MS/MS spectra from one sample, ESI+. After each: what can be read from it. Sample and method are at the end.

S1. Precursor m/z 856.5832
57.0705:4 67.0549:4[C5H7+] 71.0861:4 81.0704:4[C6H9+] 86.0965:57[C5H12N+] 91.0547:4 95.0864:8[C7H11+] 146.9818:100[C2H5NaO4P+] 184.0734:37 673.5150:21 674.5193:15 675.5451:7 797.5196:4
Call: [M+Na]+ of PC 40:6, C48H84NO8P. It comes off at 7.4 min.

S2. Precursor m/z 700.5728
86.0972:5 184.0733:48 252.2677:10[C17H34N+] 264.2416:5 264.2679:100[C18H34N+] 265.2714:20 282.2780:9[C18H36NO+] 520.5206:5
Call: hexosylceramide; HexCer 18:1;O2/16:0; C40H77NO8; [M+H]+. Double-bond positions are not determined. It comes off at 6.3 min.

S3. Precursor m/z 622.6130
82.0657:6[C5H8N+] 236.2368:34[C16H30N+] 237.2433:5 250.2559:8 252.2681:9[C17H34N+] 254.2493:3 264.2412:5 264.2678:100[C18H34N+] 265.2714:22 282.2829:8 604.6097:3
Call: Ion C40H80NO3+, likely [M+H]+ of C40H79NO3; structure open. Class: Sphingolipids. It comes off at 6.6 min.

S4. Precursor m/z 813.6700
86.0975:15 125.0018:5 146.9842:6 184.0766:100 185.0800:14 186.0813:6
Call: Unassigned. It comes off at 6.4 min.

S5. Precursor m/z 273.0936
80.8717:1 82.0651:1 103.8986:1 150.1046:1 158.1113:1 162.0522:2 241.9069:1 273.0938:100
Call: No annotation. It comes off at 7.1 min.

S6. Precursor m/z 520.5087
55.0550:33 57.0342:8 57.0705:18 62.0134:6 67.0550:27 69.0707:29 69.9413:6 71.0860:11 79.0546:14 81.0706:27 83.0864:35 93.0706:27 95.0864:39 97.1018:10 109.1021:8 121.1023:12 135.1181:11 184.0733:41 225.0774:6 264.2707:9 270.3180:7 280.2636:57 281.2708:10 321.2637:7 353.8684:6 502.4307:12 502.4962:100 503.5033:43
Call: Unknown. It comes off at 7.1 min.

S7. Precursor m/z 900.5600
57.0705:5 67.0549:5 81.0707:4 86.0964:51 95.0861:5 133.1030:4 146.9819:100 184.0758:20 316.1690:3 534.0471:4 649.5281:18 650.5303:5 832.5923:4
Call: Unknown. It comes off at 6.9 min.

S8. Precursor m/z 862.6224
184.0734:6 252.2677:10[C17H34N+] 264.2679:100[C18H34N+] 265.2714:20 282.2780:10[C18H36NO+] 502.4996:4[C34H64NO+] 520.5084:14[C34H66NO2+] 521.5125:7
Call: Hex2Cer 18:1;O2/16:0, C46H87NO13, [M+H]+ (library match). (dihexosylceramide). It comes off at 6.2 min.

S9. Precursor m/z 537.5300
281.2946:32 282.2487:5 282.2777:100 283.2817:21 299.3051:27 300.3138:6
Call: No confident match or formula. It comes off at 7.6 min.

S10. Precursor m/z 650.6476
184.0760:12 252.2684:10[C17H34N+] 264.2418:5 264.2679:100[C18H34N+] 265.2714:18 282.2782:10[C18H36NO+] 632.6440:4
Call: Head-group and chain ions give ceramide: Cer 18:1;O2/24:0, C42H83NO3, [M+H]+. It comes off at 7.3 min.

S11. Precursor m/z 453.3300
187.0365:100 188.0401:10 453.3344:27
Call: Unknown. It comes off at 6.3 min.

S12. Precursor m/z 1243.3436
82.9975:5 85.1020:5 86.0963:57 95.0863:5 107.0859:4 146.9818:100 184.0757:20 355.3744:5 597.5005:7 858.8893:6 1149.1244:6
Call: Unassigned. It comes off at 7.1 min.

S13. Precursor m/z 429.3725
57.0703:15[C4H9+] 69.0700:4 71.0857:12[C5H11+] 81.0699:5[C6H9+] 83.0855:3 85.1011:8[C6H13+] 95.0854:6[C7H11+] 109.1011:4 149.0960:10[C10H13O+] 163.1115:19[C11H15O+] 165.0909:100[C10H13O2+] 166.0942:12 167.0702:7 175.1115:6[C12H15O+] 177.0909:11[C11H13O2+] 187.1114:3 191.1065:12[C12H15O2+] 201.1272:4[C14H17O+] 205.1221:12[C13H17O2+] 219.1377:7[C14H19O2+] 233.1529:3 429.3725:26[C29H49O2+ precursor]
Call: Ion formula C29H49O2+; adduct and structure open. Class: Prenol lipids. It comes off at 6.4 min.

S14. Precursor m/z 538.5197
236.2407:5 252.2680:11[C17H34N+] 264.2415:4 264.2679:100[C18H34N+] 265.2712:17 282.2782:12[C18H36NO+]
Call: Cer 18:1;O2/16:0, C34H67NO3, [M+H]+; ceramide by its class-specific fragments. Double-bond positions are not determined. It comes off at 7.0 min.

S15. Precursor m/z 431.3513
57.0703:18[C4H9+] 69.0701:5[C5H9+] 71.0857:16[C5H11+] 81.0699:6[C6H9+] 83.0855:6[C6H11+] 85.1011:8[C6H13+] 95.0854:7[C7H11+] 97.1012:5[C7H13+] 109.1012:4 111.1169:4 137.0598:5[C8H9O2+] 151.0753:23[C9H11O2+] 165.0545:9[C9H9O3+] 165.0907:11[C10H13O2+] 167.0701:100[C9H11O3+] 168.0734:10 175.0759:3 177.0908:7[C11H13O2+] 179.0702:6[C10H11O3+] 181.0857:5[C10H13O3+] 189.0913:6[C12H13O2+] 193.0859:13[C11H13O3+] 203.1065:7[C13H15O2+] 207.1015:14[C12H15O3+] 217.1220:5[C14H17O2+] 221.1170:7[C13H17O3+] 235.1318:3 431.3516:27[C28H47O3+ precursor]
Call: Ion formula C28H47O3+; adduct and structure open. Class: Prenol lipids. It comes off at 6.3 min.

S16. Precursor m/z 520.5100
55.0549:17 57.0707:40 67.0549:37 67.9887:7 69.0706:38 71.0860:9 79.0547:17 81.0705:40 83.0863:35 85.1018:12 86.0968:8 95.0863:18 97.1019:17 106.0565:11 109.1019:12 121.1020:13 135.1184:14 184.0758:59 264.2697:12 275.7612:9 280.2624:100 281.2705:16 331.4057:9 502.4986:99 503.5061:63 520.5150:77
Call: Not annotated. It comes off at 7.3 min.

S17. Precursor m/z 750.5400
55.0547:18[C4H7+] 57.0704:26[C4H9+] 67.0545:65[C5H7+] 69.0702:29[C5H9+] 71.0858:24[C5H11+] 79.0544:40[C6H7+] 81.0700:63[C6H9+] 86.0965:100[C5H12N+] 91.0542:46[C7H7+] 93.0699:53[C7H9+] 95.0855:64[C7H11+] 105.0700:31[C8H9+] 107.0855:25[C8H11+] 109.1012:25[C8H13+] 119.0856:43[C9H11+] 121.1011:28[C9H13+] 131.0859:20[C10H11+] 133.1012:27[C10H13+] 146.9818:88 184.0734:59[C5H15NO4P+] 292.2996:20[C20H38N+] 361.2735:91[C23H37O3+] 362.2774:23 387.2895:24[C25H39O3+] 390.2773:41 568.5063:82 569.5129:21 692.4962:39
Call: Ion formula C43H77NO7P+; adduct and structure open. Class: Glycerophospholipids. It comes off at 7.7 min.

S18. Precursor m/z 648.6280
184.0759:4 252.2680:10[C17H34N+] 264.2413:5 264.2679:100[C18H34N+] 265.2710:22 282.2785:10[C18H36NO+]
Call: Level 3: Cer 18:1;O2/24:1 | C42H81NO3 | [M+H]+. It comes off at 6.5 min.

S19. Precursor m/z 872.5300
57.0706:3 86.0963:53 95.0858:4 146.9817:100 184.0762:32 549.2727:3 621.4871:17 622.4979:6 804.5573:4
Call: Unassigned. It comes off at 6.2 min.

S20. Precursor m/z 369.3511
57.0702:18[C4H9+] 67.0544:16[C5H7+] 69.0700:24[C5H9+] 71.0857:21[C5H11+] 81.0699:56[C6H9+] 83.0855:33[C6H11+] 93.0697:19[C7H9+] 95.0854:68[C7H11+] 97.1010:25[C7H13+] 105.0698:20[C8H9+] 107.0854:24[C8H11+] 109.1011:69[C8H13+] 111.1167:16[C8H15+] 119.0854:19[C9H11+] 121.1011:27[C9H13+] 123.1167:29[C9H15+] 133.1011:26[C10H13+] 135.1167:62[C10H15+] 147.1167:100[C11H15+] 149.1324:29[C11H17+] 161.1322:79[C12H17+] 162.1356:12 175.1480:33[C13H19+] 189.1637:15[C14H21+] 203.1793:13[C15H23+] 215.1791:17[C16H23+] 243.2101:15[C18H27+] 369.3510:84[C27H45+ precursor]
Call: Ion formula C27H45+; adduct and structure open. Class: Steroids and steroid derivatives. It comes off at 6.8 min.

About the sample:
Species: Homo sapiens
Mass spectrometer: Q Exactive
Preparation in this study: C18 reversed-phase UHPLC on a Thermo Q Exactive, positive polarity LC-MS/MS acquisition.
Material: blood plasma
Method: C18 RP-UHPLC, positive mode, Q Exactive
Project: ONR HumanStudy
Tags: Sleep
Accession: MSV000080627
